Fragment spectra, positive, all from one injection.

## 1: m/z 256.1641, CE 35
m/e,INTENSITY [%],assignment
89.0603,3.16,
99.8555,2.35,
126.9726,3.03,
140.9513,3.31,
144.9828,5.05,
165.1388,2.64,
193.1068,3.74,
193.1331,100.00,C11H17N2O+ (CH5NO2 lost)
212.0325,5.49,
212.1286,8.53,C11H18NO3+ (CH4N2 lost)
221.1296,4.34,C12H17N2O2+ (H2O + NH3 lost)
239.1382,60.69,C12H19N2O3+ (NH3 lost)
Interpretation: Ion C12H22N3O3+, likely [M+NH4]+ of C12H18N2O3; structure open. (p = 0.94). RT = 25.3 min

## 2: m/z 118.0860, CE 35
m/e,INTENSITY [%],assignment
74.0606,100.00,C3H8NO+ (C2H4O lost)
74.9781,15.71,
82.0957,15.81,
102.0549,23.85,C4H8NO2+ (CH4 lost)
Interpretation: Composition C5H12NO2+; not identified further. (p = 0.99). RT = 25.5 min

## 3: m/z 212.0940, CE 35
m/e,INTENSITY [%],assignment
58.0660,0.54,C3H8N+
72.0812,1.94,C4H10N+
90.0916,6.94,C4H12NO+
123.0109,5.00,C3H7O3S+ (C4H11NO lost)
141.0215,0.51,C3H9O4S+ (C4H9N lost)
168.0684,3.33,C5H14NO3S+ (C2H4O lost)
212.0944,100.00,precursor
Interpretation: Composition C7H18NO4S+; not identified further. Class: Organic sulfonic acids and derivatives. (p = 1.00). RT = 25.3 min

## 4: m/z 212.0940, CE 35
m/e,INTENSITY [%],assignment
58.0660,0.56,C3H8N+
72.0812,1.88,C4H10N+
90.0916,7.09,C4H12NO+
123.0109,4.90,C3H7O3S+ (C4H11NO lost)
141.0213,0.54,C3H9O4S+ (C4H9N lost)
168.0684,3.40,C5H14NO3S+ (C2H4O lost)
212.0944,100.00,precursor
Interpretation: Composition C7H18NO4S+; not identified further. Class: Organic sulfonic acids and derivatives. (p = 1.00). RT = 24.9 min

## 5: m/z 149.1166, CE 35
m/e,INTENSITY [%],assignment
54.9608,4.59,
59.0499,16.37,C3H7O+ (C4H10O2 lost)
73.0652,100.00,C4H9O+ (C3H8O2 lost)
91.9558,4.93,
Interpretation: Composition C7H17O3+; not identified further. Class: Organooxygen compounds. (p = 0.99). RT = 25.0 min.
Structure candidates for C7H16O3 [M+H]+, most likely first: 1-(1-methoxypropan-2-yloxy)propan-2-ol, COCC(C)OCC(C)O 22%; CC(CO)OCC(C)(C)O (in silico) 3%; something else 75%

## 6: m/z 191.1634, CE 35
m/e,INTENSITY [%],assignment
54.8969,6.96,
57.0705,18.75,C4H9+
59.0498,100.00,C3H7O+
108.9042,18.86,
117.0743,10.45,
118.9378,6.59,
167.2179,7.05,
Interpretation: Ion C10H23O3+, likely [M+H]+ of C10H22O3; structure open. Class: Organooxygen compounds. (p = 0.98). RT = 25.8 min.
Structure candidates for C10H22O3 [M+H]+, most likely first: 1-(1-butoxypropan-2-yloxy)propan-2-ol, CCCCOCC(C)OCC(C)O 19%; 2-(2-butoxypropoxy)propan-1-ol, CCCCOC(C)COC(C)CO 3%; something else 78%

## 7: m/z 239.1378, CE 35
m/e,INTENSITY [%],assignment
56.0501,4.74,C3H6N+
110.0594,2.27,
148.1114,5.44,C10H14N+ (C2H5NO3 lost)
164.1063,7.92,C10H14NO+ (C2H5NO2 lost)
165.1381,13.62,C10H17N2+ (C2H2O3 lost)
166.1223,6.87,C10H16NO+ (C2H3NO2 lost)
176.1068,13.35,C11H14NO+ (CH5NO2 lost)
182.1165,2.36,
184.1330,2.28,
193.1331,100.00,C11H17N2O+ (CH2O2 lost)
194.1168,5.51,C11H16NO2+ (CH3NO lost)
212.1274,25.44,C11H18NO3+ (HCN lost)
221.1278,15.86,C12H17N2O2+ (H2O lost)
239.1384,39.31,precursor
Interpretation: Composition C12H19N2O3+; not identified further. Class: Carboxylic acids and derivatives. (p = 0.98). RT = 25.2 min.
Structure candidates for C12H18N2O3 [M+H]+, most likely first: O=C(O)C1C2CNCC(C2)C2CCCC(=O)N21 4%; 2-amino-6-(2-formyl-5-methylpyrrol-1-yl)hexanoic acid, Cc1ccc(C=O)n1CCCCC(N)C(=O)O (in silico) 4%; O=C(O)C1CC2(CN1)CC1(CCCC1)NC2=O 3%; something else 89%

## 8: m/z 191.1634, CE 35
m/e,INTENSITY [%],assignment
57.0704,16.49,C4H9+
58.0320,7.37,
59.0498,100.00,C3H7O+
108.9046,11.96,
117.0741,13.49,
131.9127,11.06,
149.9308,14.16,
167.8488,7.57,
Interpretation: Ion C10H23O3+, likely [M+H]+ of C10H22O3; structure open. Class: Organooxygen compounds. (p = 0.97). RT = 25.3 min.
Structure candidates for C10H22O3 [M+H]+, most likely first: 1-(1-butoxypropan-2-yloxy)propan-2-ol, CCCCOCC(C)OCC(C)O 19%; 2-(2-butoxypropoxy)propan-1-ol, CCCCOC(C)COC(C)CO 3%; something else 78%

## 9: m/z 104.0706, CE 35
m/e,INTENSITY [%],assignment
57.0340,16.98,C3H5O+ (CH5NO lost)
78.0749,9.47,
86.0604,95.70,C4H8NO+ (H2O lost)
87.0446,12.43,C4H7O2+ (NH3 lost)
92.0066,15.10,
99.1238,11.64,
104.0706,100.00,precursor
Interpretation: Composition C4H10NO2+; not identified further. (p = 0.95). RT = 25.0 min.
Structure candidates for C4H9NO2 [M+H]+, most likely first: HBA, CC(O)CC(N)=O 6%; amino(oxetan-3-yl)methanol, NC(O)C1COC1 4%; 3-amino-2-hydroxybutanal, CC(N)C(O)C=O 4%; something else 86%

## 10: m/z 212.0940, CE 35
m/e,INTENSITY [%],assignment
58.0659,0.69,C3H8N+
72.0812,2.14,C4H10N+
90.0916,6.58,C4H12NO+
123.0108,5.03,C3H7O3S+ (C4H11NO lost)
168.0683,3.29,C5H14NO3S+ (C2H4O lost)
212.0943,100.00,precursor
Interpretation: Composition C7H18NO4S+; not identified further. Class: Organic sulfonic acids and derivatives. (p = 1.00). RT = 25.6 min

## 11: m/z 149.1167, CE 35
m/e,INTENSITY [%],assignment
59.0499,15.08,C3H7O+ (C4H10O2 lost)
73.0653,100.00,C4H9O+ (C3H8O2 lost)
104.9377,5.26,
121.0290,5.22,
128.0154,5.41,
134.1294,4.54,
Interpretation: Ion C7H17O3+, likely [M+H]+ of C7H16O3; structure open. Class: Organooxygen compounds. (p = 0.98). RT = 25.9 min.
Structure candidates for C7H16O3 [M+H]+, most likely first: 1-(1-methoxypropan-2-yloxy)propan-2-ol, COCC(C)OCC(C)O 21%; 2-(2-methoxypropoxy)propan-1-ol, COC(C)COC(C)CO 3%; something else 76%

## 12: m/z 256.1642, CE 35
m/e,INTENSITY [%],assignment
59.9620,2.12,
89.0600,6.19,
113.9939,3.29,
116.8430,2.90,
165.1390,4.16,C10H17N2+ (C2H5NO3 lost)
176.1067,2.59,
193.1329,100.00,C11H17N2O+ (CH5NO2 lost)
212.1277,10.55,C11H18NO3+ (CH4N2 lost)
221.1277,6.31,C12H17N2O2+ (H2O + NH3 lost)
239.1382,63.57,C12H19N2O3+ (NH3 lost)
Interpretation: Ion C12H22N3O3+, likely [M+NH4]+ of C12H18N2O3; structure open. (p = 0.94). RT = 24.9 min

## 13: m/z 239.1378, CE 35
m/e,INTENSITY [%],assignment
56.0501,4.43,C3H6N+
148.1119,5.76,C10H14N+ (C2H5NO3 lost)
164.1067,8.08,C10H14NO+ (C2H5NO2 lost)
165.1382,11.98,C10H17N2+ (C2H2O3 lost)
166.1215,6.82,C10H16NO+ (C2H3NO2 lost)
176.1067,14.12,C11H14NO+ (CH5NO2 lost)
193.1330,100.00,C11H17N2O+ (CH2O2 lost)
194.1171,4.40,C11H16NO2+ (CH3NO lost)
212.1272,19.26,C11H18NO3+ (HCN lost)
221.1281,10.19,C12H17N2O2+ (H2O lost)
239.1384,34.11,precursor
Interpretation: Composition C12H19N2O3+; not identified further. Class: Carboxylic acids and derivatives. (p = 0.98). RT = 25.6 min.
Structure candidates for C12H18N2O3 [M+H]+, most likely first: O=C(O)C1C2CNCC(C2)C2CCCC(=O)N21 4%; 2-amino-6-(2-formyl-5-methylpyrrol-1-yl)hexanoic acid, Cc1ccc(C=O)n1CCCCC(N)C(=O)O (in silico) 4%; O=C(O)C1CC2(CN1)CC1(CCCC1)NC2=O 3%; something else 89%

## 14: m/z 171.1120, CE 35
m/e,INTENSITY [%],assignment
72.0449,8.08,C3H6NO+ (C5H9NO lost)
83.0857,2.80,C6H11+ (C2H4N2O2 lost)
89.0712,14.29,C3H9N2O+ (C5H6O lost)
108.0807,3.32,C7H10N+ (CH5NO2 lost)
113.9782,0.75,
114.0913,11.24,C6H12NO+ (C2H3NO lost)
125.0701,0.99,
125.1071,28.71,C7H13N2+ (CH2O2 lost)
126.0911,13.57,C7H12NO+ (CH3NO lost)
142.0860,11.36,C7H12NO2+ (CH3N lost)
143.1167,0.74,
153.1019,4.65,C8H13N2O+ (H2O lost)
154.0858,11.63,C8H12NO2+ (NH3 lost)
171.1123,100.00,precursor
Interpretation: Composition C8H15N2O2+; not identified further. (p = 0.99). RT = 25.2 min.
Structure candidates for C8H14N2O2 [M+H]+, most likely first: 1,5-diazecane-2,6-dione, O=C1CCCCNC(=O)CCN1 10%; something else 90%

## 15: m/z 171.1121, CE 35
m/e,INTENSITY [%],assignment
69.9192,0.88,
72.0450,6.95,C3H6NO+ (C5H9NO lost)
81.0701,0.89,
83.0858,2.77,C6H11+ (C2H4N2O2 lost)
89.0713,14.53,C3H9N2O+ (C5H6O lost)
97.0652,1.22,C6H9O+ (C2H6N2O lost)
108.0809,2.82,C7H10N+ (CH5NO2 lost)
114.0914,10.65,C6H12NO+ (C2H3NO lost)
125.1072,27.05,C7H13N2+ (CH2O2 lost)
126.0912,10.87,C7H12NO+ (CH3NO lost)
142.0860,11.41,C7H12NO2+ (CH3N lost)
153.1018,4.62,C8H13N2O+ (H2O lost)
154.0859,10.02,C8H12NO2+ (NH3 lost)
171.1123,100.00,precursor
Interpretation: Composition C8H15N2O2+; not identified further. (p = 0.99). RT = 25.6 min.
Structure candidates for C8H14N2O2 [M+H]+, most likely first: 1,5-diazecane-2,6-dione, O=C1CCCCNC(=O)CCN1 10%; something else 90%

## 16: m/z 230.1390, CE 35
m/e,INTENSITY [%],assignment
104.9681,1.51,
121.1038,1.79,
124.0868,7.43,C6H10N3+
135.1167,2.30,
148.0870,8.14,C8H10N3+ (C4H6N2 lost)
149.0823,2.61,C7H9N4+ (C5H7N lost)
172.0747,1.78,C9H8N4+•
189.1122,2.58,C10H13N4+ (C2H3N lost)
212.2366,2.05,
230.1394,100.00,precursor
Interpretation: Composition C12H16N5+; not identified further. Class: Diazines. (p = 0.99). RT = 25.0 min

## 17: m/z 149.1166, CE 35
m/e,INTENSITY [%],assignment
58.9802,4.54,
59.0498,18.77,C3H7O+ (C4H10O2 lost)
63.0606,4.11,
73.0653,100.00,C4H9O+ (C3H8O2 lost)
103.0859,5.25,
121.0286,10.54,
Interpretation: Ion C7H17O3+, likely [M+H]+ of C7H16O3; structure open. Class: Organooxygen compounds. (p = 0.98). RT = 25.5 min.
Structure candidates for C7H16O3 [M+H]+, most likely first: 1-(1-methoxypropan-2-yloxy)propan-2-ol, COCC(C)OCC(C)O 21%; 2-(2-methoxypropoxy)propan-1-ol, COC(C)COC(C)CO 3%; something else 76%

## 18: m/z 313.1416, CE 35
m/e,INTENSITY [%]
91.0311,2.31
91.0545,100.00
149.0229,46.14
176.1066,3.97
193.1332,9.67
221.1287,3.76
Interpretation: No annotation. RT = 24.9 min

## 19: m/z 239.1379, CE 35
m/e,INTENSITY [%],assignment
56.0500,4.38,C3H6N+
148.1117,5.76,C10H14N+ (C2H5NO3 lost)
164.1068,6.35,C10H14NO+ (C2H5NO2 lost)
165.1381,14.50,C10H17N2+ (C2H2O3 lost)
166.1221,6.86,C10H16NO+ (C2H3NO2 lost)
176.1068,14.44,C11H14NO+ (CH5NO2 lost)
184.1329,2.33,
193.1330,100.00,C11H17N2O+ (CH2O2 lost)
194.1171,5.60,C11H16NO2+ (CH3NO lost)
212.1273,23.12,C11H18NO3+ (HCN lost)
221.1276,12.28,C12H17N2O2+ (H2O lost)
239.1382,34.55,precursor
Interpretation: Composition C12H19N2O3+; not identified further. Class: Carboxylic acids and derivatives. (p = 0.98). RT = 24.8 min

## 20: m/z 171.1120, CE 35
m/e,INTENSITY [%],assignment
72.0449,10.63,C3H6NO+ (C5H9NO lost)
83.0859,3.09,C6H11+ (C2H4N2O2 lost)
89.0712,16.22,C3H9N2O+ (C5H6O lost)
97.0650,1.31,C6H9O+ (C2H6N2O lost)
108.0805,2.88,C7H10N+ (CH5NO2 lost)
109.0642,0.94,
114.0914,14.38,C6H12NO+ (C2H3NO lost)
116.1086,0.92,
125.1071,28.66,C7H13N2+ (CH2O2 lost)
126.0912,12.92,C7H12NO+ (CH3NO lost)
142.0858,11.95,C7H12NO2+ (CH3N lost)
153.1019,6.05,C8H13N2O+ (H2O lost)
154.0857,11.77,C8H12NO2+ (NH3 lost)
171.1123,100.00,precursor
Interpretation: Composition C8H15N2O2+; not identified further. (p = 0.99). RT = 24.7 min.
Structure candidates for C8H14N2O2 [M+H]+, most likely first: 1,5-diazecane-2,6-dione, O=C1CCCCNC(=O)CCN1 10%; something else 90%

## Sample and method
Species: Mus musculus
Acquired on: Thermo Q Exactive Orbitrap
Study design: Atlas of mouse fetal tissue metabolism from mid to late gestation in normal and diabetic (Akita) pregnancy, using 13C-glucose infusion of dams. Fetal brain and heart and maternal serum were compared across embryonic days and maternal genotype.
Sample metadata: time: embryonic day 15; material: fetal brain; treatment: 13C-glucose infusion of dam for 3 hours; health: normal pregnancy (euglycemic); genotype: wild type dam
Title: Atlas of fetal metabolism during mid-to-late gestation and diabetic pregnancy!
